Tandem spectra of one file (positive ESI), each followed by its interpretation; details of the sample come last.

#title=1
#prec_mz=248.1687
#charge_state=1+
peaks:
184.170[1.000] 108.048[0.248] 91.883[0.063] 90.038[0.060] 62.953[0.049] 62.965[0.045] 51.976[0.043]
Likely formula C12H25NO2S ([M+H]+, ion C12H26NO2S+). Retention 2445 s.
Peak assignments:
- 90.038: C3H8NS+
- 108.048: C3H10NOS+
- 184.170: C11H22NO+

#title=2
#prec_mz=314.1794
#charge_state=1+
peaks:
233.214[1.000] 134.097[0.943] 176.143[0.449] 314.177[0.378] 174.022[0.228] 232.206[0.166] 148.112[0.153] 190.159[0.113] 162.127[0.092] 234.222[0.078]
C16H28NO3S+ fits the precursor and fragments; [M+H]+ of C16H27NO3S. Structure not assigned. Retention 2456 s.
Peak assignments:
- 134.097: C9H12N+
- 148.112: C10H14N+
- 162.127: C11H16N+
- 174.022: C6H8NO3S+
- 176.143: C12H18N+
- 190.159: C13H20N+
- 232.206: C16H26N+
- 233.214: C16H27N+•
- 234.222: C16H28N+
- 314.177: C16H28NO3S+ precursor

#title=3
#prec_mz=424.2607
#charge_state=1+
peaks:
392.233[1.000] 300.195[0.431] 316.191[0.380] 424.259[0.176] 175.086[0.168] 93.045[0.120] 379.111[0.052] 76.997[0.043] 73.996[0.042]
Likely formula C25H33N3O3 ([M+H]+, ion C25H34N3O3+). Retention 2469 s.
Peak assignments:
- 93.045: C5H5N2+
- 175.086: C10H11N2O+
- 300.195: C19H26NO2+
- 316.191: C19H26NO3+
- 392.233: C24H30N3O2+
- 424.259: C25H34N3O3+ precursor

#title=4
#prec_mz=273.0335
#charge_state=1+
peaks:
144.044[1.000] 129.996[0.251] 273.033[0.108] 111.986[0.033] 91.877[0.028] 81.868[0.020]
Ion formula C13H9N2O3S+; adduct and structure open. Likely class: Indoles and derivatives. Retention 2483 s.
Peak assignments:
- 129.996: C4H4NO2S+
- 144.044: C9H6NO+
- 273.033: C13H9N2O3S+ precursor

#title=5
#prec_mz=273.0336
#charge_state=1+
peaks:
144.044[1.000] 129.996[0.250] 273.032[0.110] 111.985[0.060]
Ion formula C13H9N2O3S+; adduct and structure open. Likely class: Indoles and derivatives. Retention 2486 s.
Peak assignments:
- 111.985: C4H2NOS+
- 129.996: C4H4NO2S+
- 144.044: C9H6NO+
- 273.032: C13H9N2O3S+ precursor

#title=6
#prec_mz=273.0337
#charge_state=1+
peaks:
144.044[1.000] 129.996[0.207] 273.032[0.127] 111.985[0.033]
Ion formula C13H9N2O3S+; adduct and structure open. Likely class: Indoles and derivatives. Retention 2489 s.
Peak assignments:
- 129.996: C4H4NO2S+
- 144.044: C9H6NO+
- 273.032: C13H9N2O3S+ precursor

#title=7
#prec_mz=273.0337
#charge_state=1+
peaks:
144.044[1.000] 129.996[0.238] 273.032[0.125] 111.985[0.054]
Ion formula C13H9N2O3S+; adduct and structure open. Likely class: Indoles and derivatives. Retention 2497 s.
Peak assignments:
- 111.985: C4H2NOS+
- 129.996: C4H4NO2S+
- 144.044: C9H6NO+
- 273.032: C13H9N2O3S+ precursor

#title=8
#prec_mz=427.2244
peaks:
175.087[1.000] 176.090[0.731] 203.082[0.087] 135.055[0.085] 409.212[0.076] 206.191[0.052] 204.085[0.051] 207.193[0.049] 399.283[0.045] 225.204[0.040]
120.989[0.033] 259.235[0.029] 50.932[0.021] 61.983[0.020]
Unassigned. Retention 2503 s.

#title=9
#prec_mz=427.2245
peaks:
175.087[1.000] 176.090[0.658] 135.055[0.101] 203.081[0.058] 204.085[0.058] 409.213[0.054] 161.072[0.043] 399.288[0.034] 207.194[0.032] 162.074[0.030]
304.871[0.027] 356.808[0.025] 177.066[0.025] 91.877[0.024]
Not annotated. Retention 2505 s.

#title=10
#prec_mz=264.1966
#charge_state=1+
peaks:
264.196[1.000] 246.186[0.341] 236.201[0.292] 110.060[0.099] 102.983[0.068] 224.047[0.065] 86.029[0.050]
Ion formula C16H26NO2+; adduct and structure open. Retention 2520 s.
Peak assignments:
- 110.060: C6H8NO+
- 236.201: C15H26NO+
- 246.186: C16H24NO+
- 264.196: C16H26NO2+ precursor

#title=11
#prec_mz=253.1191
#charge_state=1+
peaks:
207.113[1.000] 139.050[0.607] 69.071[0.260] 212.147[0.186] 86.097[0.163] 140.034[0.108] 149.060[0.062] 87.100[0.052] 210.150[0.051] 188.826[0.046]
Likely formula C12H16N2O4 ([M+H]+, ion C12H17N2O4+). Likely class: Carboxylic acids and derivatives. Retention 2547 s.
Ranked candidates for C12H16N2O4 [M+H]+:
- CCC(C)C(NC(=O)c1ncccc1O)C(=O)O: 0.44
- CCC(C)C(NC(=O)c1ccc[nH]c1=O)C(=O)O: 0.04
- not listed: 0.52
Peak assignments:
- 69.071: C5H9+
- 86.097: C5H12N+
- 139.050: C6H7N2O2+
- 140.034: C6H6NO3+
- 149.060: C9H9O2+
- 207.113: C11H15N2O2+

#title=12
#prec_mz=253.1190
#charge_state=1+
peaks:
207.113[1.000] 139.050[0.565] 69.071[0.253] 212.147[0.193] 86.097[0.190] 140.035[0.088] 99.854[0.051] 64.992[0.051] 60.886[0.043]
Likely formula C12H16N2O4 ([M+H]+, ion C12H17N2O4+). Likely class: Carboxylic acids and derivatives. Retention 2548 s.
Ranked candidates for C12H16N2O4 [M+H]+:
- CCC(C)C(NC(=O)c1ncccc1O)C(=O)O: 0.44
- CCC(C)C(NC(=O)c1ccc[nH]c1=O)C(=O)O: 0.04
- not listed: 0.52
Peak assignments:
- 69.071: C5H9+
- 86.097: C5H12N+
- 139.050: C6H7N2O2+
- 140.035: C6H6NO3+
- 207.113: C11H15N2O2+

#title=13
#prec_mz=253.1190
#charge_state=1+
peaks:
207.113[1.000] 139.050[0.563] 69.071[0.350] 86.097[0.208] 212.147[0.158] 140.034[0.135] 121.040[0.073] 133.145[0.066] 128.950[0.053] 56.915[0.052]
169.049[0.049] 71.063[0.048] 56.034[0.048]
Likely formula C12H16N2O4 ([M+H]+, ion C12H17N2O4+). Likely class: Carboxylic acids and derivatives. Retention 2550 s.
Ranked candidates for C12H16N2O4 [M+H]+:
- CCC(C)C(NC(=O)c1ncccc1O)C(=O)O: 0.44
- CCC(C)C(NC(=O)c1ccc[nH]c1=O)C(=O)O: 0.04
- not listed: 0.52
Peak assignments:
- 69.071: C5H9+
- 86.097: C5H12N+
- 121.040: C6H5N2O+
- 139.050: C6H7N2O2+
- 140.034: C6H6NO3+
- 169.049: C8H9O4+
- 207.113: C11H15N2O2+

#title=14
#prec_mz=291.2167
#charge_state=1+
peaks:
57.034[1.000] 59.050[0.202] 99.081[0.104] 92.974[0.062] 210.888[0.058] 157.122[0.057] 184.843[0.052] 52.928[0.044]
Unassigned. Retention 2551 s.

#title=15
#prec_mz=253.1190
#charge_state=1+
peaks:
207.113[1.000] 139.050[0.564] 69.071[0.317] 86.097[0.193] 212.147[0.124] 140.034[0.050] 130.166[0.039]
Likely formula C12H16N2O4 ([M+H]+, ion C12H17N2O4+). Likely class: Carboxylic acids and derivatives. Retention 2551 s.
Ranked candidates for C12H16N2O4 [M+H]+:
- CCC(C)C(NC(=O)c1ncccc1O)C(=O)O: 0.44
- CCC(C)C(NC(=O)c1ccc[nH]c1=O)C(=O)O: 0.04
- not listed: 0.52
Peak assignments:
- 69.071: C5H9+
- 86.097: C5H12N+
- 139.050: C6H7N2O2+
- 140.034: C6H6NO3+
- 207.113: C11H15N2O2+

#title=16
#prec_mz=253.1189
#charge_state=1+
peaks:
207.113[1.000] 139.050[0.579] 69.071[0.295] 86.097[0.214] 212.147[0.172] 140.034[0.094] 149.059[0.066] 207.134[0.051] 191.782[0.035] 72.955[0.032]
Likely formula C12H16N2O4 ([M+H]+, ion C12H17N2O4+). Retention 2553 s.
Ranked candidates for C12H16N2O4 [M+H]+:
- CCC(C)C(NC(=O)c1ncccc1O)C(=O)O: 0.44
- CCC(C)C(NC(=O)c1ccc[nH]c1=O)C(=O)O: 0.04
- not listed: 0.52
Peak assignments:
- 69.071: C5H9+
- 86.097: C5H12N+
- 139.050: C6H7N2O2+
- 140.034: C6H6NO3+
- 149.059: C9H9O2+
- 207.113: C11H15N2O2+

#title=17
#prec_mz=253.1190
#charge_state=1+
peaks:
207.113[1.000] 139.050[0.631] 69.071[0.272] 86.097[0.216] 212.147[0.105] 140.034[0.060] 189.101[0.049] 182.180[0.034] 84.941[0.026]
Likely formula C12H16N2O4 ([M+H]+, ion C12H17N2O4+). Likely class: Carboxylic acids and derivatives. Retention 2554 s.
Ranked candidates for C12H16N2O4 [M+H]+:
- CCC(C)C(NC(=O)c1ncccc1O)C(=O)O: 0.44
- CCC(C)C(NC(=O)c1ccc[nH]c1=O)C(=O)O: 0.04
- not listed: 0.52
Peak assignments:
- 69.071: C5H9+
- 86.097: C5H12N+
- 139.050: C6H7N2O2+
- 140.034: C6H6NO3+
- 207.113: C11H15N2O2+

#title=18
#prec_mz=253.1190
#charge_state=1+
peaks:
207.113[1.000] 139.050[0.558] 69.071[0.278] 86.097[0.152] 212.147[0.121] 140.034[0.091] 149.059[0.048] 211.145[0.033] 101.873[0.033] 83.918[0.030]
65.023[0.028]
Likely formula C12H16N2O4 ([M+H]+, ion C12H17N2O4+). Likely class: Carboxylic acids and derivatives. Retention 2556 s.
Ranked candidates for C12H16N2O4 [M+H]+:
- CCC(C)C(NC(=O)c1ncccc1O)C(=O)O: 0.44
- CCC(C)C(NC(=O)c1ccc[nH]c1=O)C(=O)O: 0.04
- not listed: 0.52
Peak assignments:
- 69.071: C5H9+
- 86.097: C5H12N+
- 139.050: C6H7N2O2+
- 140.034: C6H6NO3+
- 149.059: C9H9O2+
- 207.113: C11H15N2O2+

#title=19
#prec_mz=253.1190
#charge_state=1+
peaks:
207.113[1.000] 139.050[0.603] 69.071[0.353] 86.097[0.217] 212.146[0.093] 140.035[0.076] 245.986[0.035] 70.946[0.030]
Likely formula C12H16N2O4 ([M+H]+, ion C12H17N2O4+). Likely class: Carboxylic acids and derivatives. Retention 2557 s.
Ranked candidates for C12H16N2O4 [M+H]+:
- CCC(C)C(NC(=O)c1ncccc1O)C(=O)O: 0.44
- CCC(C)C(NC(=O)c1ccc[nH]c1=O)C(=O)O: 0.04
- not listed: 0.52
Peak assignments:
- 69.071: C5H9+
- 86.097: C5H12N+
- 139.050: C6H7N2O2+
- 140.035: C6H6NO3+
- 207.113: C11H15N2O2+

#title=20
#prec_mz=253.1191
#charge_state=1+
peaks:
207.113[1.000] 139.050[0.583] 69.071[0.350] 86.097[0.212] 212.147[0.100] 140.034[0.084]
Likely formula C12H16N2O4 ([M+H]+, ion C12H17N2O4+). Likely class: Carboxylic acids and derivatives. Retention 2559 s.
Ranked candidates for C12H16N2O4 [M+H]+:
- CCC(C)C(NC(=O)c1ncccc1O)C(=O)O: 0.44
- CCC(C)C(NC(=O)c1ccc[nH]c1=O)C(=O)O: 0.04
- not listed: 0.52
Peak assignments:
- 69.071: C5H9+
- 86.097: C5H12N+
- 139.050: C6H7N2O2+
- 140.034: C6H6NO3+
- 207.113: C11H15N2O2+

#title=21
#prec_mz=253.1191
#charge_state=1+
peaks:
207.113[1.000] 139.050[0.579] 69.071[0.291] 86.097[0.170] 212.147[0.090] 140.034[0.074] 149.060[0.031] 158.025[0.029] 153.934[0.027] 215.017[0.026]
Likely formula C12H16N2O4 ([M+H]+, ion C12H17N2O4+). Likely class: Carboxylic acids and derivatives. Retention 2560 s.
Ranked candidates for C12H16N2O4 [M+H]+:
- CCC(C)C(NC(=O)c1ncccc1O)C(=O)O: 0.44
- CCC(C)C(NC(=O)c1ccc[nH]c1=O)C(=O)O: 0.04
- not listed: 0.52
Peak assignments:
- 69.071: C5H9+
- 86.097: C5H12N+
- 139.050: C6H7N2O2+
- 140.034: C6H6NO3+
- 207.113: C11H15N2O2+

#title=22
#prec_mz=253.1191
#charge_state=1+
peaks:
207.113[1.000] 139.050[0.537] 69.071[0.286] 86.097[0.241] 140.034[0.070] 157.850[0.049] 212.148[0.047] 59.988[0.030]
Likely formula C12H16N2O4 ([M+H]+, ion C12H17N2O4+). Retention 2563 s.
Ranked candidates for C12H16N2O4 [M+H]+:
- CCC(C)C(NC(=O)c1ncccc1O)C(=O)O: 0.44
- CCC(C)C(NC(=O)c1ccc[nH]c1=O)C(=O)O: 0.04
- not listed: 0.52
Peak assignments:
- 69.071: C5H9+
- 86.097: C5H12N+
- 139.050: C6H7N2O2+
- 140.034: C6H6NO3+
- 207.113: C11H15N2O2+

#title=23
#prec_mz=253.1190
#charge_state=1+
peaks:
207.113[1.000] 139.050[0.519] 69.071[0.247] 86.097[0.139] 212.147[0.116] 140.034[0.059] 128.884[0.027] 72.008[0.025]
Likely formula C12H16N2O4 ([M+H]+, ion C12H17N2O4+). Likely class: Carboxylic acids and derivatives. Retention 2565 s.
Ranked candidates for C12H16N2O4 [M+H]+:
- CCC(C)C(NC(=O)c1ncccc1O)C(=O)O: 0.44
- CCC(C)C(NC(=O)c1ccc[nH]c1=O)C(=O)O: 0.04
- not listed: 0.52
Peak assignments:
- 69.071: C5H9+
- 86.097: C5H12N+
- 139.050: C6H7N2O2+
- 140.034: C6H6NO3+
- 207.113: C11H15N2O2+

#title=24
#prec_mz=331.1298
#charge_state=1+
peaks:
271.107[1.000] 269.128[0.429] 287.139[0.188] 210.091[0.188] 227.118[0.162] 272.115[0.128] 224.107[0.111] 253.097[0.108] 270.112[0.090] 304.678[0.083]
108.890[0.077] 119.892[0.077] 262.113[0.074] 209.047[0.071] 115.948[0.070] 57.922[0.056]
Likely formula C17H18N2O5 ([M+H]+, ion C17H19N2O5+). Retention 2566 s.
Peak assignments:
- 210.091: C14H12NO+
- 224.107: C15H14NO+
- 227.118: C14H15N2O+
- 253.097: C15H13N2O2+
- 269.128: C16H17N2O2+
- 270.112: C16H16NO3+
- 271.107: C15H15N2O3+
- 272.115: C15H16N2O3+•
- 287.139: C16H19N2O3+

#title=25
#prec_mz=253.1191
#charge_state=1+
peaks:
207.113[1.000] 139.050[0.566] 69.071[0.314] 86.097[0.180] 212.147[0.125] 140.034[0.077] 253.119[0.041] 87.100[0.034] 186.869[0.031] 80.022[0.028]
Likely formula C12H16N2O4 ([M+H]+, ion C12H17N2O4+). Retention 2566 s.
Ranked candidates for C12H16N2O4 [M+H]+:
- CCC(C)C(NC(=O)c1ncccc1O)C(=O)O: 0.44
- CCC(C)C(NC(=O)c1ccc[nH]c1=O)C(=O)O: 0.04
- not listed: 0.52
Peak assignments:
- 69.071: C5H9+
- 86.097: C5H12N+
- 139.050: C6H7N2O2+
- 140.034: C6H6NO3+
- 207.113: C11H15N2O2+
- 253.119: C12H17N2O4+ precursor

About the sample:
Sample origin: Streptomyces coelicolor
MS platform: Diones UltiMate 3000
Preparation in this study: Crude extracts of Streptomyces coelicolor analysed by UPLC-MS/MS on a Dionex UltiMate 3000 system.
Project: Streptomyces data August 2019
Repository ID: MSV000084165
